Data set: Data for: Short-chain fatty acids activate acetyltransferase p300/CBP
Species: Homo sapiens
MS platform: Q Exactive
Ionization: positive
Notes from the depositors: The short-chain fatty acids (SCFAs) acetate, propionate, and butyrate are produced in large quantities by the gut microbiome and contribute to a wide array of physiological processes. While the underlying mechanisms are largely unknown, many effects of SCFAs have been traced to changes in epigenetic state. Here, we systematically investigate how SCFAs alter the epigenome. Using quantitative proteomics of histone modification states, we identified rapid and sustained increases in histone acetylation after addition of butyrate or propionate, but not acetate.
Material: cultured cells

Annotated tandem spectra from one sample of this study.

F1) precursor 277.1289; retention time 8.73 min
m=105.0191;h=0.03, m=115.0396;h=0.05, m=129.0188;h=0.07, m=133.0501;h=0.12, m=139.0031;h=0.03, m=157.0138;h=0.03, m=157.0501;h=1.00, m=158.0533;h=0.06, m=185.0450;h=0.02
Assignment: Fragments: 115.0396 C5H7O3+, 105.0191 C3H5O4+. [M+H]+ of Triethyl citrate (C12H20O7); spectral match. CCOC(=O)CC(O)(CC(=O)OCC)C(=O)OCC

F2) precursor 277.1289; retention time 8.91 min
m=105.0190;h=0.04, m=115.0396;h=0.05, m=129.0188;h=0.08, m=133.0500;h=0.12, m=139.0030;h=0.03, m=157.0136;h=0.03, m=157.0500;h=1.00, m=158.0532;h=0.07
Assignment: Main product ions: 115.0396 C5H7O3+, 105.0190 C3H5O4+. [M+H]+ of Triethyl citrate (C12H20O7); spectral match. CCOC(=O)CC(O)(CC(=O)OCC)C(=O)OCC Isomers are not excluded.

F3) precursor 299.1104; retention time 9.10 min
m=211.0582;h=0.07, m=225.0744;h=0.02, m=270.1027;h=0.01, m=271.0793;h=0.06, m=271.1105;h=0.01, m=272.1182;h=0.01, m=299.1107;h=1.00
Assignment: Fragment formulas: 271.0793 C10H16NaO7+, 225.0744 C9H14NaO5+, 211.0582 C8H12NaO5+. Best structure, with high confidence: Triethyl citrate, CCOC(=O)CC(O)(CC(=O)OCC)C(=O)OCC (C12H20O7, [M+Na]+). Class: Carboxylic acids and derivatives.
Possible structures for C12H20O7 [M+Na]+ (probability): Triethyl citrate, CCOC(=O)CC(O)(CC(=O)OCC)C(=O)OCC: 91%; none of these: 9%

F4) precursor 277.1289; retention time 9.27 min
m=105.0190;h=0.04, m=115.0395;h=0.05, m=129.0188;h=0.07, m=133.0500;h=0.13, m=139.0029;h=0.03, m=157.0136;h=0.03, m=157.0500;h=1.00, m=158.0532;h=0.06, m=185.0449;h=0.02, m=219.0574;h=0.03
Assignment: Main product ions: 115.0395 C5H7O3+, 105.0190 C3H5O4+. C12H20O7, seen as [M+H]+. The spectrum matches Triethyl citrate, O=C(CC(O)(CC(=O)OCC)C(=O)OCC)OCC (MSI level 2).

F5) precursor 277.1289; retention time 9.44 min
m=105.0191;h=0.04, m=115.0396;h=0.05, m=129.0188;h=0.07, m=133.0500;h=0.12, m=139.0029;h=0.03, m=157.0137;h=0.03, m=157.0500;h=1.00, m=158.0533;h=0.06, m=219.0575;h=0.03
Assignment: Main product ions: 115.0396 C5H7O3+, 105.0191 C3H5O4+. [M+H]+ of Triethyl citrate (C12H20O7); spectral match. CCOC(=O)CC(O)(CC(=O)OCC)C(=O)OCC Stereochemistry is not determined.

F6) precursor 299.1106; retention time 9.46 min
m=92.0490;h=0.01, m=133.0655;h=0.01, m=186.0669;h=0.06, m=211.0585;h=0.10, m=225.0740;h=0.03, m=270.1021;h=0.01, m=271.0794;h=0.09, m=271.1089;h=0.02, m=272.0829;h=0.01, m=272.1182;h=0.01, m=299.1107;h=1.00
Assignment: Triethyl citrate, CCOC(=O)CC(O)(CC(=O)OCC)C(=O)OCC or a close isomer (C12H20O7, [M+Na]+).
Possible structures for C12H20O7 [M+Na]+ (probability): Triethyl citrate, CCOC(=O)CC(O)(CC(=O)OCC)C(=O)OCC: 43%; none of these: 57%

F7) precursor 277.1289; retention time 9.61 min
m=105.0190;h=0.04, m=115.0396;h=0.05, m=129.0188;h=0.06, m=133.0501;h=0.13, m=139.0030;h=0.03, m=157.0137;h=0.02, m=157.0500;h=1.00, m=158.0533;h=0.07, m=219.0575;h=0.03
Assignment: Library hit: Triethyl citrate; C12H20O7; [M+H]+; C(C(=O)OCC)C(O)(CC(=O)OCC)C(=O)OCC.

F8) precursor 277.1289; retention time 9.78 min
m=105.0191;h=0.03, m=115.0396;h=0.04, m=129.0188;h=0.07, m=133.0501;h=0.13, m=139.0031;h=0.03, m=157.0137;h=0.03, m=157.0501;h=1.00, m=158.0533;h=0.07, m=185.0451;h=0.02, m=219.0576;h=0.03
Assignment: Main product ions: 115.0396 C5H7O3+, 105.0191 C3H5O4+. Level 2: Triethyl citrate | C12H20O7 | [M+H]+ | CCOC(=O)CC(O)(CC(=O)OCC)C(=O)OCC
